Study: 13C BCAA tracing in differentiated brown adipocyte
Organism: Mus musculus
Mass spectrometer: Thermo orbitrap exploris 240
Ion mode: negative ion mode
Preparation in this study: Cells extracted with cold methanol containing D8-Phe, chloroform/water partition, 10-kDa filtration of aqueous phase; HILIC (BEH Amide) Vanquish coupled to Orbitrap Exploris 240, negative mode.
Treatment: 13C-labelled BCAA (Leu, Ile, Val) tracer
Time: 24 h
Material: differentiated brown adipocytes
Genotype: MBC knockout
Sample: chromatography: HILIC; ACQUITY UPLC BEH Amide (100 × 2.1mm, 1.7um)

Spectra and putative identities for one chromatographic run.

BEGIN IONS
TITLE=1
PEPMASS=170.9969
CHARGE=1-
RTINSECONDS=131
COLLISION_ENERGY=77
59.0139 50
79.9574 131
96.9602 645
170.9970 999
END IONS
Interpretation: Ion formula C3H7O6S-; adduct and structure open. Likely class: Organic sulfuric acids and derivatives.
Peak formulas, by exact mass: 170.9970 C3H7O6S- precursor; 96.9602 HO4S- (C3H6O2 lost); 59.0139 C2H3O2-

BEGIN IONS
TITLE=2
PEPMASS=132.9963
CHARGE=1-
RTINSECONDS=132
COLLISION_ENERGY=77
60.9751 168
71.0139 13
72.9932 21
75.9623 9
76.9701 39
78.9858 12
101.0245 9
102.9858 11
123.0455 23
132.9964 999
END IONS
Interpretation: Ion formula probably C4H5O3S-.
Peak formulas, by exact mass: 132.9964 C4H5O3S- precursor; 102.9858 C3H3O2S- (CH2O lost); 101.0245 C4H5O3- (S lost); 78.9858 CH3O2S- (C3H2O lost); 76.9701 CHO2S- (C3H4O lost); 72.9932 C2HO3- (C2H4S lost); 71.0139 C3H3O2- (CH2OS lost); 60.9751 CHOS- (C3H4O2 lost)

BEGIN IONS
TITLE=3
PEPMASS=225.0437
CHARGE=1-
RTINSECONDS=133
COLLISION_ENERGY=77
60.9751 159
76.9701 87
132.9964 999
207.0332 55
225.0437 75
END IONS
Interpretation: Likely formula C7H14O6S ([M-H]-, ion C7H13O6S-).
Peak formulas, by exact mass: 225.0437 C7H13O6S- precursor; 207.0332 C7H11O5S- (H2O lost); 132.9964 C4H5O3S- (C3H8O3 lost); 76.9701 CHO2S-; 60.9751 CHOS-

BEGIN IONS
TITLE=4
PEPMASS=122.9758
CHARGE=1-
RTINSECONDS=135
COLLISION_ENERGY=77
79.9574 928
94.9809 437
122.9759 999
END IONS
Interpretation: Likely formula C2H4O4S ([M-H]-, ion C2H3O4S-).
Chance of each structure for C2H4O4S [M-H]-: Sulfoacetaldehyde, O=CCS(=O)(=O)O: 0.48; oxirane-2-sulfonic acid, O=S(=O)(O)C1CO1: 0.04; not listed: 0.48
Peak formulas, by exact mass: 122.9759 C2H3O4S- precursor; 94.9809 CH3O3S- (CO lost)

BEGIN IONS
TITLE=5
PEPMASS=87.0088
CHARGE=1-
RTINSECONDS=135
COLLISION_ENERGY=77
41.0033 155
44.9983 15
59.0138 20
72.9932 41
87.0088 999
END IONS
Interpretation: Ion formula C3H3O3-; adduct and structure open. May be an in-source fragment.
Peak formulas, by exact mass: 87.0088 C3H3O3- precursor; 72.9932 C2HO3- (CH2 lost); 59.0138 C2H3O2- (CO lost); 44.9983 CHO2- (C2H2O lost); 41.0033 C2HO- (CH2O2 lost)

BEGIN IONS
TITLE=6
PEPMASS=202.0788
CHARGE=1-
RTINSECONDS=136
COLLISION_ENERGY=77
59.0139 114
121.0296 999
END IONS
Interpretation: No confident match or formula.

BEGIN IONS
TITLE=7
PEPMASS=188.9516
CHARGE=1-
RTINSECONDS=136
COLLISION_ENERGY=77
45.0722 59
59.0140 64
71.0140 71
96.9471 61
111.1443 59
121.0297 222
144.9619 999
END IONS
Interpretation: Likely formula C7H4Cl2O2 ([M-H]-, ion C7H3Cl2O2-). Likely class: Benzene and substituted derivatives.
Chance of each structure for C7H4Cl2O2 [M-H]-: 2,4-Dichlorobenzoic acid, O=C(O)c1ccc(Cl)cc1Cl: 0.33; 2,6-dichlorobenzoic acid, O=C(O)c1c(Cl)cccc1Cl: 0.12; 3,4-dichlorobenzoic acid, O=C(O)c1ccc(Cl)c(Cl)c1: 0.07; 2,5-dichlorobenzoic acid, O=C(O)c1cc(Cl)ccc1Cl: 0.07; 2,3-dichlorobenzoic acid, O=C(O)c1cccc(Cl)c1Cl: 0.06; not listed: 0.35
Peak formulas, by exact mass: 144.9619 C6H3Cl2- (CO2 lost); 71.0140 C3H3O2-

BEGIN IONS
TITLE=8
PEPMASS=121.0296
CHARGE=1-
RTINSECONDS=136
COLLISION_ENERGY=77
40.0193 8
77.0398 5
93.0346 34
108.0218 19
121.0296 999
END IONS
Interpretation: Likely formula C7H6O2 ([M-H]-, ion C7H5O2-).
Chance of each structure for C7H6O2 [M-H]-: 2-Hydroxybenzaldehyde, O=Cc1ccccc1O: 0.41; 3-Hydroxybenzaldehyde, O=Cc1cccc(O)c1: 0.11; not listed: 0.48
Peak formulas, by exact mass: 121.0296 C7H5O2- precursor; 108.0218 C6H4O2-•; 93.0346 C6H5O- (CO lost); 77.0398 C6H5- (CO2 lost)

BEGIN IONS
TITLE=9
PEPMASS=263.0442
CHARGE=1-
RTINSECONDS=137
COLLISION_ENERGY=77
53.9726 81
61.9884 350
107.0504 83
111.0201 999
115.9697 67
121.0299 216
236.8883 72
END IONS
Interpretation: Ion formula C9H12ClN2O5-; adduct and structure open. Likely class: Pyrimidine nucleosides.
Peak formulas, by exact mass: 121.0299 C7H5O2-; 111.0201 C4H3N2O2-; 107.0504 C7H7O-

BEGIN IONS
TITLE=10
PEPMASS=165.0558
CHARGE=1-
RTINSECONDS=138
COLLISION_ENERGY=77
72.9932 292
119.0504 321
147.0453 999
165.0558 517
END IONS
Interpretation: Ion formula C9H9O3-; adduct and structure open.
Peak formulas, by exact mass: 147.0453 C9H7O2- (H2O lost); 119.0504 C8H7O- (CH2O2 lost); 72.9932 C2HO3- (C7H8 lost)

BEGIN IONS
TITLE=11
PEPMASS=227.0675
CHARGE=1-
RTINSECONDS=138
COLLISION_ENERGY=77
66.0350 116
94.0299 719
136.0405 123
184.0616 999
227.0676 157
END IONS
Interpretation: Neutral formula C9H12N2O5 ([M-H]-); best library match deoxyuridine, SMILES O=c1ccn(C2CC(O)C(CO)O2)c(=O)[nH]1.
Peak formulas, by exact mass: 227.0676 C9H11N2O5- precursor; 184.0616 C8H10NO4- (HNCO lost); 136.0405 C7H6NO2- (C2H5NO3 lost); 94.0299 C5H4NO-; 66.0350 C4H4N-

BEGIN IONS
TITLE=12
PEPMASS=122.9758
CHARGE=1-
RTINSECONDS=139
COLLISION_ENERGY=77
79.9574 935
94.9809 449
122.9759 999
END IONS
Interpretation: Likely formula C2H4O4S ([M-H]-, ion C2H3O4S-). Likely class: Organic sulfonic acids and derivatives.
Chance of each structure for C2H4O4S [M-H]-: Sulfoacetaldehyde, O=CCS(=O)(=O)O: 0.48; oxirane-2-sulfonic acid, O=S(=O)(O)C1CO1: 0.04; not listed: 0.48
Peak formulas, by exact mass: 122.9759 C2H3O4S- precursor; 94.9809 CH3O3S- (CO lost)

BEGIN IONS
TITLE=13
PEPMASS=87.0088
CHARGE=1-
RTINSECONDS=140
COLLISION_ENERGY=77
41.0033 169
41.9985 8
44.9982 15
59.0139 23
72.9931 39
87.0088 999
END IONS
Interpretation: Ion formula C3H3O3-; adduct and structure open. May be an in-source fragment.
Peak formulas, by exact mass: 87.0088 C3H3O3- precursor; 72.9931 C2HO3- (CH2 lost); 59.0139 C2H3O2- (CO lost); 44.9982 CHO2- (C2H2O lost); 41.0033 C2HO- (CH2O2 lost)

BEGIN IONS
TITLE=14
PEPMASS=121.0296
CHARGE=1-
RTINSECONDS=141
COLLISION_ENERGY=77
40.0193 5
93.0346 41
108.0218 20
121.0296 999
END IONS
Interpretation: Likely formula C7H6O2 ([M-H]-, ion C7H5O2-).
Chance of each structure for C7H6O2 [M-H]-: 2-Hydroxybenzaldehyde, O=Cc1ccccc1O: 0.30; 3-Hydroxybenzaldehyde, O=Cc1cccc(O)c1: 0.07; not listed: 0.63
Peak formulas, by exact mass: 121.0296 C7H5O2- precursor; 108.0218 C6H4O2-•; 93.0346 C6H5O- (CO lost)

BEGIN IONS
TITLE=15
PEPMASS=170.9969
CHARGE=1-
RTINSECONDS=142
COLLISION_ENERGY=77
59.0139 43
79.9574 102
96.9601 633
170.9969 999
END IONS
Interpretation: Ion formula C3H7O6S-; adduct and structure open. Likely class: Organic sulfuric acids and derivatives.
Peak formulas, by exact mass: 170.9969 C3H7O6S- precursor; 96.9601 HO4S- (C3H6O2 lost); 59.0139 C2H3O2-

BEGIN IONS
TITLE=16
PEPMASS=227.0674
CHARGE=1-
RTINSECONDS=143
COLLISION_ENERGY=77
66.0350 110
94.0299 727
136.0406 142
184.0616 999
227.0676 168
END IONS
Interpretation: [M-H]-, C9H12N2O5, O=c1ccn(C2CC(O)C(CO)O2)c(=O)[nH]1, deoxyuridine [level 2].
Peak formulas, by exact mass: 227.0676 C9H11N2O5- precursor; 184.0616 C8H10NO4- (HNCO lost); 136.0406 C7H6NO2- (C2H5NO3 lost); 94.0299 C5H4NO-; 66.0350 C4H4N-

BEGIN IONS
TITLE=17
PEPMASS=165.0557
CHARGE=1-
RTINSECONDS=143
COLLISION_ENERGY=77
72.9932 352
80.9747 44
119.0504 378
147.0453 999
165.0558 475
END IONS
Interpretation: Ion formula C9H9O3-; adduct and structure open.
Peak formulas, by exact mass: 147.0453 C9H7O2- (H2O lost); 119.0504 C8H7O- (CH2O2 lost); 72.9932 C2HO3- (C7H8 lost)

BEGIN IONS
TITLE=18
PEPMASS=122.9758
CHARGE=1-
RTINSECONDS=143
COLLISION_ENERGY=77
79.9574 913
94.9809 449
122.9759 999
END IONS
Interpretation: Likely formula C2H4O4S ([M-H]-, ion C2H3O4S-).
Chance of each structure for C2H4O4S [M-H]-: Sulfoacetaldehyde, O=CCS(=O)(=O)O: 0.48; oxirane-2-sulfonic acid, O=S(=O)(O)C1CO1: 0.04; not listed: 0.48
Peak formulas, by exact mass: 122.9759 C2H3O4S- precursor; 94.9809 CH3O3S- (CO lost)

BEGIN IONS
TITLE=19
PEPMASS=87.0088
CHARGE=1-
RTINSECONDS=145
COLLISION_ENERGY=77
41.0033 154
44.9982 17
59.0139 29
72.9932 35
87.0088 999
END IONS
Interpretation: Ion formula C3H3O3-; adduct and structure open. May be an in-source fragment.
Peak formulas, by exact mass: 87.0088 C3H3O3- precursor; 72.9932 C2HO3- (CH2 lost); 59.0139 C2H3O2- (CO lost); 44.9982 CHO2- (C2H2O lost); 41.0033 C2HO- (CH2O2 lost)

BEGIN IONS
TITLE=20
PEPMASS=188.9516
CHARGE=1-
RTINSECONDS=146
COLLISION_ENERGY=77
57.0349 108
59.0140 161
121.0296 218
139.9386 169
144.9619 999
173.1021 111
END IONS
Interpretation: Likely formula C7H4Cl2O2 ([M-H]-, ion C7H3Cl2O2-).
Chance of each structure for C7H4Cl2O2 [M-H]-: 2,4-Dichlorobenzoic acid, O=C(O)c1ccc(Cl)cc1Cl: 0.44; 2,6-dichlorobenzoic acid, O=C(O)c1c(Cl)cccc1Cl: 0.10; 3,4-dichlorobenzoic acid, O=C(O)c1ccc(Cl)c(Cl)c1: 0.06; 2,5-dichlorobenzoic acid, O=C(O)c1cc(Cl)ccc1Cl: 0.05; 2,3-dichlorobenzoic acid, O=C(O)c1cccc(Cl)c1Cl: 0.04; not listed: 0.31
Peak formulas, by exact mass: 144.9619 C6H3Cl2- (CO2 lost)

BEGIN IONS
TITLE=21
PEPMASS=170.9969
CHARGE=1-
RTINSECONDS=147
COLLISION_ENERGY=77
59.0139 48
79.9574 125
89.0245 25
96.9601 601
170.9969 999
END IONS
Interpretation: Ion formula C3H7O6S-; adduct and structure open.
Peak formulas, by exact mass: 170.9969 C3H7O6S- precursor; 96.9601 HO4S- (C3H6O2 lost); 89.0245 C3H5O3- (H2O3S lost); 59.0139 C2H3O2-

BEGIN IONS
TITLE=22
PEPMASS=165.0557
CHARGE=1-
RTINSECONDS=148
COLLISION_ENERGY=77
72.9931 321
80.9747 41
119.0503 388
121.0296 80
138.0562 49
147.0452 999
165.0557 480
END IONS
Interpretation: Ion formula C9H9O3-; adduct and structure open.
Peak formulas, by exact mass: 147.0452 C9H7O2- (H2O lost); 121.0296 C7H5O2- (C2H4O lost); 119.0503 C8H7O- (CH2O2 lost); 72.9931 C2HO3- (C7H8 lost)

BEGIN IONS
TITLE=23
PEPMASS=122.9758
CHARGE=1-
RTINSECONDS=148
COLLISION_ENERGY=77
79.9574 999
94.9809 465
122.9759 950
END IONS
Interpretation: Likely formula C2H4O4S ([M-H]-, ion C2H3O4S-). Likely class: Organic sulfonic acids and derivatives.
Chance of each structure for C2H4O4S [M-H]-: Sulfoacetaldehyde, O=CCS(=O)(=O)O: 0.48; oxirane-2-sulfonic acid, O=S(=O)(O)C1CO1: 0.04; not listed: 0.48
Peak formulas, by exact mass: 122.9759 C2H3O4S- precursor; 94.9809 CH3O3S- (CO lost)

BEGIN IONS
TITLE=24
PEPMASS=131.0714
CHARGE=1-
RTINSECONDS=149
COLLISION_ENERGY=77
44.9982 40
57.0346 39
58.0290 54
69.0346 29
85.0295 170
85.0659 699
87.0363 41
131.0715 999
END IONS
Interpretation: Ion formula C6H11O3-; adduct and structure open.
Peak formulas, by exact mass: 131.0715 C6H11O3- precursor; 85.0659 C5H9O- (CH2O2 lost); 85.0295 C4H5O2- (C2H6O lost); 69.0346 C4H5O- (C2H6O2 lost); 57.0346 C3H5O- (C3H6O2 lost); 44.9982 CHO2- (C5H10O lost)

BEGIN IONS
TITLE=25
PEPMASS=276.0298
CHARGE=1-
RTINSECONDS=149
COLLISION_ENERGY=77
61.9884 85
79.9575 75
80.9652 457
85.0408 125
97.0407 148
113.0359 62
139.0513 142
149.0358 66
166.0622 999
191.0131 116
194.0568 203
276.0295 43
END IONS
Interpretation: Ion formula C8H10N3O6S-; adduct and structure open.
Peak formulas, by exact mass: 276.0295 C8H10N3O6S- precursor; 194.0568 C8H8N3O3- (H2O3S lost); 191.0131 C5H7N2O4S- (C3H3NO2 lost); 166.0622 C7H8N3O2-; 149.0358 C7H5N2O2-; 139.0513 C6H7N2O2-; 113.0359 C4H5N2O2-; 97.0407 C4H5N2O-; 85.0408 C3H5N2O-; 80.9652 HO3S-

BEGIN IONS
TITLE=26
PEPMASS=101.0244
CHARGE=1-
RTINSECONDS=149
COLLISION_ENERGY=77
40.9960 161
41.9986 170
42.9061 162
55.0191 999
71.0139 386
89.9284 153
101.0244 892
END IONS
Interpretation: Ion formula C4H5O3-; adduct and structure open.
Peak formulas, by exact mass: 101.0244 C4H5O3- precursor; 71.0139 C3H3O2- (CH2O lost); 55.0191 C3H3O- (CH2O2 lost)

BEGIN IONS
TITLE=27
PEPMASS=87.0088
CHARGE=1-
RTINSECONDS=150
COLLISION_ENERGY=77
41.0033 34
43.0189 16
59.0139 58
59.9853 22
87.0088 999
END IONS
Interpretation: Ion formula C3H3O3-; adduct and structure open. May be an in-source fragment.
Peak formulas, by exact mass: 87.0088 C3H3O3- precursor; 59.0139 C2H3O2- (CO lost); 43.0189 C2H3O- (CO2 lost); 41.0033 C2HO- (CH2O2 lost)

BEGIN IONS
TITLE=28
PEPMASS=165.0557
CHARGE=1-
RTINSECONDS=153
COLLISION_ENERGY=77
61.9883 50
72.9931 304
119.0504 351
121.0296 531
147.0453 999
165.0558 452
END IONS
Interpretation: Ion formula C9H9O3-; adduct and structure open.
Peak formulas, by exact mass: 147.0453 C9H7O2- (H2O lost); 121.0296 C7H5O2- (C2H4O lost); 119.0504 C8H7O- (CH2O2 lost); 72.9931 C2HO3- (C7H8 lost)

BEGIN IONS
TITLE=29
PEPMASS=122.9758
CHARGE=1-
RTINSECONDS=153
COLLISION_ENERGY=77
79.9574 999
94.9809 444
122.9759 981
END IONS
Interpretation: Likely formula C2H4O4S ([M-H]-, ion C2H3O4S-). Likely class: Organic sulfonic acids and derivatives.
Chance of each structure for C2H4O4S [M-H]-: Sulfoacetaldehyde, O=CCS(=O)(=O)O: 0.48; oxirane-2-sulfonic acid, O=S(=O)(O)C1CO1: 0.04; not listed: 0.48
Peak formulas, by exact mass: 122.9759 C2H3O4S- precursor; 94.9809 CH3O3S- (CO lost)

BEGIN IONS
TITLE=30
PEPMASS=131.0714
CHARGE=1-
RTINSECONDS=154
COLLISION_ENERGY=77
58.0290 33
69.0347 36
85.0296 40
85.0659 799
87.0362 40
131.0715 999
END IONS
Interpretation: Ion formula C6H11O3-; adduct and structure open.
Peak formulas, by exact mass: 131.0715 C6H11O3- precursor; 85.0659 C5H9O- (CH2O2 lost); 85.0296 C4H5O2- (C2H6O lost); 69.0347 C4H5O- (C2H6O2 lost)
